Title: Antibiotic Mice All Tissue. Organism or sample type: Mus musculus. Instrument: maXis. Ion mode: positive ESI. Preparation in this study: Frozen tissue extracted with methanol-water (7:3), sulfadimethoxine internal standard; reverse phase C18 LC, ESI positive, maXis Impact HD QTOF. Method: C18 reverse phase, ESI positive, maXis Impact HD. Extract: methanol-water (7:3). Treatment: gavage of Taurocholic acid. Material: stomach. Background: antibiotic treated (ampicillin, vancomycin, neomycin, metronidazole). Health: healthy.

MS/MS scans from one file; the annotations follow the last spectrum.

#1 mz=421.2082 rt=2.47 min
84.081 (59) C5H10N+
110.073 (51)
115.086 (107) C5H11N2O+
119.048 (50)
120.080 (100) C8H10N+
129.102 (116)
136.077 (288) C8H10NO+
141.101 (999) C7H13N2O+
142.107 (136)
147.043 (44) C9H7O2+
165.055 (306) C9H9O3+
167.084 (61) C13H11+
169.097 (580) C8H13N2O2+
170.100 (129)
182.080 (540) C9H12NO3+
183.150 (55) C10H19N2O+
192.063 (53)
201.123 (49) C9H17N2O3+
203.099 (53)
240.137 (69) C16H18NO+
253.119 (110) C12H17N2O4+
258.104 (46)
#2 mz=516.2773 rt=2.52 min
84.044 (280) C4H6NO+
101.070 (373) C4H9N2O+
102.056 (292) C4H8NO2+
128.083 (284) C5H10N3O+
129.066 (999) C5H9N2O2+
129.101 (266)
146.092 (294) C5H12N3O2+
167.081 (237) C8H11N2O2+
195.075 (333)
197.128 (434) C10H17N2O2+
211.117 (382)
212.104 (383)
223.069 (226)
239.114 (684)
240.099 (768)
241.099 (259)
242.149 (628) C11H20N3O3+
243.135 (822)
257.130 (164)
354.165 (158) C16H24N3O6+
367.173 (169)
368.156 (275) C15H22N5O6+
#3 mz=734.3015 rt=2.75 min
84.081 (63) C5H10N+
129.102 (999)
130.107 (92)
185.091 (44)
209.092 (40)
213.086 (209) C9H13N2O4+
226.118 (600) C10H16N3O3+
227.064 (43) C13H11N2S+
227.115 (63)
244.129 (766)
245.133 (87)
265.087 (58)
313.151 (41)
337.153 (101)
355.162 (224)
362.139 (570)
363.143 (90)
373.172 (189)
470.225 (64)
490.234 (82)
585.249 (67)
734.302 (706) precursor
#4 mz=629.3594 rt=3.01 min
86.096 (103) C5H12N+
101.070 (122) C4H9N2O+
131.117 (163) C6H15N2O+
146.091 (156) C5H12N3O2+
211.119 (89) C9H15N4O2+
212.102 (174) C9H14N3O3+
225.124 (183) C11H17N2O3+
239.114 (171)
240.097 (724)
242.149 (999) C11H20N3O3+
243.135 (297)
257.124 (436)
260.160 (150)
353.180 (175)
354.165 (158) C16H24N3O6+
368.155 (133) C15H22N5O6+
370.208 (783)
371.197 (302) C10H27N8O7+
388.218 (178) C16H30N5O6+
481.239 (90)
498.267 (139)
629.365 (89) precursor
#5 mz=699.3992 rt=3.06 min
143.117 (179) C7H15N2O+
169.132 (284)
171.111 (362)
186.125 (86)
197.127 (450) C10H17N2O2+
212.102 (83) C9H14N3O3+
214.115 (311)
219.128 (76)
270.180 (214) C13H24N3O3+
285.156 (93)
294.142 (103)
298.176 (99)
311.169 (241)
316.185 (999)
317.189 (144)
339.199 (108)
384.222 (275)
395.185 (74)
430.226 (216)
464.246 (87)
481.272 (81)
699.400 (154) precursor
#6 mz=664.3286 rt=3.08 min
129.102 (71)
141.102 (206) C7H13N2O+
157.098 (89) C7H13N2O2+
169.096 (499) C8H13N2O2+
182.083 (100)
185.091 (194) C8H13N2O3+
187.106 (61)
201.121 (66)
202.082 (69)
228.133 (238) C10H18N3O3+
238.116 (185)
253.119 (126)
256.128 (208)
315.168 (169)
350.170 (999)
351.173 (168)
367.198 (95)
419.196 (110)
437.203 (363)
438.202 (90)
483.257 (74)
664.326 (80) precursor
#7 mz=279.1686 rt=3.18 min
84.083 (62)
91.020 (65)
91.057 (63)
100.088 (89)
103.054 (657) C8H7+
104.055 (80)
110.074 (149)
112.079 (72)
120.081 (999) C8H10N+
121.078 (70)
130.066 (187) C9H8N+
132.066 (64) C5H10NO3+
139.090 (65)
144.108 (57)
172.067 (64)
185.016 (74)
188.076 (56)
192.113 (55)
214.076 (59)
231.121 (61)
266.058 (55)
277.148 (57)
#8 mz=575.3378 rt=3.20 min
86.096 (518) C5H12N+
101.070 (253) C4H9N2O+
110.070 (386) C5H8N3+
129.101 (492)
157.134 (308) C8H17N2O+
187.143 (981) C9H19N2O2+
197.126 (822) C8H15N5O+•
201.122 (220) C9H17N2O3+
212.101 (209)
213.086 (458) C9H13N2O4+
215.106 (288) C14H15O2+
215.137 (934)
216.097 (241) C8H14N3O4+
225.121 (222)
226.123 (223) C15H16NO+
230.113 (999) C9H16N3O4+
231.097 (980)
242.149 (792) C11H20N3O3+
243.138 (212) C16H19O2+
248.124 (564) C9H18N3O5+
310.208 (373) C11H28N5O5+
343.194 (221)

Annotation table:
1 (421.2082): C20H29N4O6+; most likely C20H28N4O6 as [M+H]+. No structure assigned. Likely class: Polypeptides.
Structure candidates for C20H28N4O6 [M+H]+, most likely first: 14% CC(NC(=O)C(C)NC(=O)C1CCCN1)C(=O)NC(Cc1ccc(O)cc1)C(=O)O (in silico); 6% CC(N)C(=O)N1CCCC1C(=O)NC(C)C(=O)NC(Cc1ccc(O)cc1)C(=O)O (in silico); 80% not listed
2 (516.2773): C21H38N7O8+; most likely C21H37N7O8 as [M+H]+. No structure assigned. Likely class: Polypeptides.
Structure candidates for C21H37N7O8 [M+H]+, most likely first: 7% CC(C)CC(NC(=O)C(CCC(N)=O)NC(=O)C(CCC(N)=O)NC(=O)C(N)CCC(N)=O)C(=O)O (in silico); 5% CCC(C)C(NC(=O)C(CCC(N)=O)NC(=O)C(CCC(N)=O)NC(=O)C(N)CCC(N)=O)C(=O)O (in silico); 88% not listed
3 (734.3015): C29H48N7O13S+; most likely C29H47N7O13S as [M+H]+. No structure assigned.
4 (629.3594): C27H49N8O9+; most likely C27H48N8O9 as [M+H]+. No structure assigned.
5 (699.3992): C31H55N8O10+; most likely C31H54N8O10 as [M+H]+. No structure assigned.
6 (664.3286): C30H46N7O10+; most likely C30H45N7O10 as [M+H]+. No structure assigned.
7 (279.1686): C15H23N2O3+; most likely C15H22N2O3 as [M+H]+. No structure assigned.
8 (575.3378): C25H47N6O9+; most likely C25H46N6O9 as [M+H]+. No structure assigned.
